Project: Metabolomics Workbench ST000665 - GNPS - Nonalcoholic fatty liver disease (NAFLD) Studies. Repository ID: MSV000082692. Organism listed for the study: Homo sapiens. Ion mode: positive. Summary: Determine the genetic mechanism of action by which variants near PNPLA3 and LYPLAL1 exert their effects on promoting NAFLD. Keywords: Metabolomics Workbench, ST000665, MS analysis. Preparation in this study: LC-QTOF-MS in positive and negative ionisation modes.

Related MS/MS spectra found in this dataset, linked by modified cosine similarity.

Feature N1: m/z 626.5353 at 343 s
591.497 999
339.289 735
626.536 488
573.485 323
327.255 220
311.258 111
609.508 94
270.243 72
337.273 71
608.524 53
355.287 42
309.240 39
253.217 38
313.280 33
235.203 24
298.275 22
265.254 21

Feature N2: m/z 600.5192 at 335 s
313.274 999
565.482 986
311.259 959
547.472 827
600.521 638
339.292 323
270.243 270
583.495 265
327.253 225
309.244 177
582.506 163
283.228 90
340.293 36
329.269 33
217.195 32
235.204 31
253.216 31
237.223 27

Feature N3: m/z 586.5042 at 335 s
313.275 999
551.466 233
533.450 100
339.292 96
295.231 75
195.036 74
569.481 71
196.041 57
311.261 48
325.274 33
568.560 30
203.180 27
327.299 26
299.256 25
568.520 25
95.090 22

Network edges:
N1 vs N2: delta m/z 26.016, +C2H2
N2 vs N3: delta m/z 14.015, +CH2

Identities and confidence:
N1: C37H72NO6+; most likely C37H68O6 as [M+NH4]+. No structure assigned.
N2: The ion is C35H70NO6+.
N3: Ion formula probably C34H68NO6+.
